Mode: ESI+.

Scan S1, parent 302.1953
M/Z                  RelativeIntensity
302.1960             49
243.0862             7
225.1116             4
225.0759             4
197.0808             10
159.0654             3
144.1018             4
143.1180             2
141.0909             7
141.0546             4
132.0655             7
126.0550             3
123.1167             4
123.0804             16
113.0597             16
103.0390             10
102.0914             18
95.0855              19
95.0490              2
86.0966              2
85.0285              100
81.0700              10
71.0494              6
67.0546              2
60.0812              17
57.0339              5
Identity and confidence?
[M+H]+ of CAR 8:1;O, C15H27NO5 (rule-based lipid annotation). Retention time: 0.7 min.
Fragment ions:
- m/z 302.1960 precursor
- m/z 144.1018 C7H14NO2+ loss of C8H14O3
- m/z 141.0909 C8H13O2+ loss of C7H15NO3
- m/z 132.0655 C5H10NO3+ loss of C10H18O2
- m/z 123.1167 C9H15+ loss of C6H13NO5
- m/z 123.0804 C8H11O+ loss of C7H17NO4
- m/z 113.0597 C6H9O2+ loss of C9H19NO3
- m/z 103.0390 C4H7O3+ loss of C11H21NO2
- m/z 102.0914 C5H12NO+
- m/z 95.0855 C7H11+
- m/z 85.0285 C4H5O2+
- m/z 81.0700 C6H9+
- m/z 71.0494 C4H7O+
- m/z 60.0812 C3H10N+
- m/z 57.0339 C3H5O+

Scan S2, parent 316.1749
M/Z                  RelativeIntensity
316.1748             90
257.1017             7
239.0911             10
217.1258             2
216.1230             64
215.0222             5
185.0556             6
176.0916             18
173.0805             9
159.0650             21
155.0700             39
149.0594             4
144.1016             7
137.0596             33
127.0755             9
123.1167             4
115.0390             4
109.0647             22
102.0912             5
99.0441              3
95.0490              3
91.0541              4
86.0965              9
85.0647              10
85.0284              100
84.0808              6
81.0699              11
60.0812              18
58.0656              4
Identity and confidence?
Lipid: CAR 8:2;O2 (C15H25NO6, [M+H]+). Retention time: 1.3 min.
Fragment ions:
- m/z 316.1748 precursor
- m/z 257.1017 C12H17O6+ loss of C3H9N
- m/z 239.0911 C12H15O5+ loss of C3H11NO
- m/z 216.1230 C10H18NO4+ loss of C5H8O2
- m/z 176.0916 C7H14NO4+ loss of C8H12O2
- m/z 173.0805 C8H13O4+ loss of C7H13NO2
- m/z 159.0650 C7H11O4+ loss of C8H15NO2
- m/z 155.0700 C8H11O3+ loss of C7H15NO3
- m/z 144.1016 C7H14NO2+ loss of C8H12O4
- m/z 137.0596 C8H9O2+ loss of C7H17NO4
- m/z 127.0755 C7H11O2+ loss of C8H15NO4
- m/z 123.1167 C9H15+ loss of C6H11NO6
- m/z 115.0390 C5H7O3+
- m/z 109.0647 C7H9O+
- m/z 102.0912 C5H12NO+
- m/z 91.0541 C7H7+
- m/z 86.0965 C5H12N+
- m/z 85.0647 C5H9O+
- m/z 85.0284 C4H5O2+
- m/z 84.0808 C5H10N+
- m/z 81.0699 C6H9+
- m/z 60.0812 C3H10N+

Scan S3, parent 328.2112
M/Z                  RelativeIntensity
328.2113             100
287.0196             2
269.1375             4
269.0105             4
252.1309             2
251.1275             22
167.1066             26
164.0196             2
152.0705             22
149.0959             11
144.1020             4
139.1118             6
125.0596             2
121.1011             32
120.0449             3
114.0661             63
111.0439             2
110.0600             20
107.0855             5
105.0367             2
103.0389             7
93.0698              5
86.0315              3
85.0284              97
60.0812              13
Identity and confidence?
CAR 10:2;O, C17H29NO5, [M+H]+; acylcarnitine by its class-specific fragments. Retention time: 1.3 min.
Fragment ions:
- m/z 328.2113 precursor
- m/z 251.1275 C14H19O4+ loss of C3H11NO
- m/z 167.1066 C10H15O2+ loss of C7H15NO3
- m/z 152.0705 C8H10NO2+ loss of C9H20O3
- m/z 149.0959 C10H13O+ loss of C7H17NO4
- m/z 139.1118 C9H15O+ loss of C8H15NO4
- m/z 121.1011 C9H13+
- m/z 110.0600 C6H8NO+
- m/z 107.0855 C8H11+
- m/z 103.0389 C4H7O3+
- m/z 93.0698 C7H9+
- m/z 85.0284 C4H5O2+
- m/z 60.0812 C3H10N+

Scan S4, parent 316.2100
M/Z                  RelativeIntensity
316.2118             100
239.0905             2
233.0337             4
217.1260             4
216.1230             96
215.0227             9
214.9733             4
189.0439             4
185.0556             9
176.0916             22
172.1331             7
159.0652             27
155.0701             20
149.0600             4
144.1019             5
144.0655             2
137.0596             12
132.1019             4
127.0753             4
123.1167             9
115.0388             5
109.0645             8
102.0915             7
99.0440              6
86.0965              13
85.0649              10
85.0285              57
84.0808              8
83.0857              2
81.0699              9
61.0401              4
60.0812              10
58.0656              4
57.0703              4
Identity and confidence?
Fragments are those of a acylcarnitine. Mass fits CAR 9:1;O, C16H29NO5, as [M+H]+. Retention time: 1.2 min.
Fragment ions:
- m/z 316.2118 precursor
- m/z 216.1230 C10H18NO4+ loss of C6H12O
- m/z 176.0916 C7H14NO4+ loss of C9H16O
- m/z 172.1331 C9H18NO2+ loss of C7H12O3
- m/z 159.0652 C7H11O4+ loss of C9H19NO
- m/z 155.0701 C8H11O3+ loss of C8H19NO2
- m/z 149.0600 C9H9O2+ loss of C7H21NO3
- m/z 144.1019 C7H14NO2+ loss of C9H16O3
- m/z 137.0596 C8H9O2+ loss of C8H21NO3
- m/z 132.1019 C6H14NO2+ loss of C10H16O3
- m/z 127.0753 C7H11O2+ loss of C9H19NO3
- m/z 123.1167 C9H15+ loss of C7H15NO5
- m/z 115.0388 C5H7O3+
- m/z 109.0645 C7H9O+
- m/z 102.0915 C5H12NO+
- m/z 99.0440 C5H7O2+
- m/z 86.0965 C5H12N+
- m/z 85.0649 C5H9O+
- m/z 85.0285 C4H5O2+
- m/z 84.0808 C5H10N+
- m/z 81.0699 C6H9+
- m/z 60.0812 C3H10N+
- m/z 58.0656 C3H8N+
- m/z 57.0703 C4H9+

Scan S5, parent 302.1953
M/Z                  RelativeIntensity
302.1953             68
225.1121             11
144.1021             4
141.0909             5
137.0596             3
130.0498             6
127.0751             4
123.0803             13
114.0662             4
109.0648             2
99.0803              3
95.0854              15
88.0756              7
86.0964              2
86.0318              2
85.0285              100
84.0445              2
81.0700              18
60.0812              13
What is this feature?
[M+H]+ of CAR 8:1;O, C15H27NO5 (rule-based lipid annotation). Retention time: 1.2 min.
Fragment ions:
- m/z 302.1953 precursor
- m/z 225.1121 C12H17O4+ loss of C3H11NO
- m/z 144.1021 C7H14NO2+ loss of C8H14O3
- m/z 141.0909 C8H13O2+ loss of C7H15NO3
- m/z 130.0498 C5H8NO3+ loss of C10H20O2
- m/z 123.0803 C8H11O+ loss of C7H17NO4
- m/z 95.0854 C7H11+
- m/z 88.0756 C4H10NO+
- m/z 85.0285 C4H5O2+
- m/z 81.0700 C6H9+
- m/z 60.0812 C3H10N+

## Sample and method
Sample origin: Homo sapiens
MS platform: Q Exactive
Preparation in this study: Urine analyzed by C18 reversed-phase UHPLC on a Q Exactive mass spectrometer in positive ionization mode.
Method: C18 RP-UHPLC positive mode, Q Exactive
Material: urine
Clinical group: type 1 diabetes
Title: SEED Grants - - Urine
